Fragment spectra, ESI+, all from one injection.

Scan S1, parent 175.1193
intense, 20-100% at m/z 60.0561, 70.0655 [C4H8N+], 81.0337, 116.0709 [C5H10NO2+ loss of CH5N3], 128.9510, 151.9372, 175.1193 [precursor].
moderate, 5-20% at m/z 55.9350, 74.0603 [C3H8NO+], 87.0442 [C4H7O2+ loss of C2H8N4], 88.9684, 92.9006, 97.0651, 106.9921, 113.0711 [C5H9N2O+ loss of CH6N2O], 115.0757, 125.0028, 125.9611, 130.0978 [C5H12N3O+ loss of CH3NO], 133.9272, 135.9457, 138.9829, 146.9616, 157.1081 [C6H13N4O+ loss of H2O], 158.0030, 158.0924 [C6H12N3O2+ loss of NH3], 158.9611, 159.0766.
Interpretation: C6H15N4O2+; most likely C6H14N4O2 as [M+H]+. No structure assigned. Elutes at 0.6 min.
Ranked candidates for C6H14N4O2 [M+H]+: Arginine, NC(N)=NCCCC(N)C(=O)O 0.35; something else 0.65

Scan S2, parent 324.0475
intense, 20-100% at m/z 115.0327 [C4H7N2S+], 210.0224 [C9H8NO3S+], 324.0476 [precursor].
moderate, 5-20% at m/z 89.0599, 133.0863, 153.0006 [C7H5O2S+], 168.9957 [C7H5O3S+], 182.0275 [C8H8NO2S+], 211.0258.
faint, 0-5% at m/z 51.9636, 59.0498 [C3H7O+], 66.9077, 83.9227, 87.0446, 152.9956, 215.8693, 307.2053.
Interpretation: C13H14N3O3S2+; most likely C13H13N3O3S2 as [M+H]+. No structure assigned. Elutes at 2.8 min.

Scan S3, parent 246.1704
intense, 20-100% at m/z 109.0651 [C7H9O+], 123.0805 [C8H11O+], 124.0873, 169.0862 [C9H13O3+ loss of C3H11NO], 193.1230 [C12H17O2+ loss of 2 H2O + NH3].
moderate, 5-20% at m/z 58.0657, 64.9779, 81.0700 [C6H9+], 86.0966, 90.9768, 107.0856 [C8H11+], 111.0807 [C7H11O+], 114.0457, 123.1171 [C9H15+], 126.0000, 135.0808 [C9H11O+], 141.0910 [C8H13O2+], 151.1121 [C10H15O+ loss of C2H9NO3], 165.1276 [C11H17O+ loss of CH7NO3], 170.0898, 183.1384 [C11H19O2+ loss of CH5NO2], 187.0966 [C9H15O4+ loss of C3H9N], 194.1265, 211.1333 [C12H19O3+ loss of H2O + NH3], 229.1072, 229.1434 [C12H21O4+ loss of NH3].
Interpretation: C12H24NO4+; most likely C12H20O4 as [M+NH4]+. No structure assigned. Elutes at 3.0 min.

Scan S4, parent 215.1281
intense, 20-100% at m/z 80.9481, 93.0701 [C7H9+], 111.0807 [C7H11O+], 121.1015 [C9H13+ loss of C2H6O4], 125.0601 [C7H9O2+ loss of C4H10O2], 149.0964 [C10H13O+ loss of CH6O3], 157.0862 [C8H13O3+ loss of C3H6O], 167.1070 [C10H15O2+ loss of CH4O2].
moderate, 5-20% at m/z 57.0340 [C3H5O+], 67.0546 [C5H7+], 69.0339 [C4H5O+], 69.0703 [C5H9+], 70.0654, 71.0495 [C4H7O+], 81.0701 [C6H9+], 82.9451, 83.0858 [C6H11+], 88.0759, 89.0598 [C4H9O2+], 90.9767, 94.0734, 95.0856 [C7H11+], 97.0650 [C6H9O+], 106.0864, 122.1047, 143.0708 [C7H11O3+ loss of C4H8O], 199.1336, 200.2017.
Interpretation: C11H19O4+; most likely C11H18O4 as [M+H]+. No structure assigned. Elutes at 3.1 min.

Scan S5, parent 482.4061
intense, 20-100% at m/z 89.0598, 133.0863, 283.1755 [C12H27O7+].
moderate, 5-20% at m/z 177.1125, 284.1789.
faint, 0-5% at m/z 57.0704, 64.9778, 87.0443, 90.0632, 90.9766, 107.0704, 134.0895, 195.1233, 239.1490.
Interpretation: C25H56NO7+; most likely C25H52O7 as [M+NH4]+. No structure assigned. Elutes at 6.3 min.
Ranked candidates for C25H52O7 [M+NH4]+: CCCCCCCCCCCCCOCCOCCOCCOCCOCCOCCO 0.28; CCCCCCCCCCCC(C)OCCOCCOCCOCCOCCOCCO (in silico) 0.06; something else 0.66

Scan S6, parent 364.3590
intense, 20-100% at m/z 83.0858 [C6H11+], 364.3577 [precursor].
moderate, 5-20% at m/z 57.0705 [C4H9+], 69.0703 [C5H9+], 71.0859 [C5H11+], 81.0700 [C6H9+], 85.1015 [C6H13+], 89.0599, 95.0857 [C7H11+], 97.0649 [C6H9O+], 97.1015 [C7H13+], 99.0442, 100.1122 [C6H14N+], 114.0915 [C6H12NO+], 151.0968, 228.9428, 282.2798 [C18H36NO+ loss of C6H10], 347.3783.
Interpretation: Ion formula C24H46NO+; adduct and structure open. Elutes at 7.5 min.

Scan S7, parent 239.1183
intense, 20-100% at m/z 146.0605 [C9H8NO+ loss of C6H7N], 147.0683 [C9H9NO+•], 239.1183 [precursor].
moderate, 5-20% at m/z 69.0703 [C5H9+], 89.0598, 118.0654 [C8H8N+], 160.0759 [C10H10NO+ loss of C5H5N], 198.0922 [C13H12NO+ loss of C2H3N], 198.2222, 211.1236 [C14H15N2+ loss of CO], 225.1028 [C14H13N2O+ loss of CH2].
faint, 0-5% at m/z 60.0449 [C2H6NO+], 80.0497 [C5H6N+], 83.0858, 90.9768, 94.0652 [C6H8N+], 97.1014, 111.1170, 123.0809 [C8H11O+], 125.1330, 130.0656 [C9H8N+], 133.0863, 148.0717, 158.0602 [C10H8NO+ loss of C5H7N], 159.0677, 198.0780, 222.0914 [C15H12NO+ loss of NH3], 224.0945 [C14H12N2O+•].
Interpretation: Tentative composition C15H15N2O+. Elutes at 8.2 min.

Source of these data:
Organism or sample type: Homo sapiens
Mass spectrometer: Q Exactive
Material: serum
Dataset: U19 T1000 Serum Untargeted Metabolomics
Tags: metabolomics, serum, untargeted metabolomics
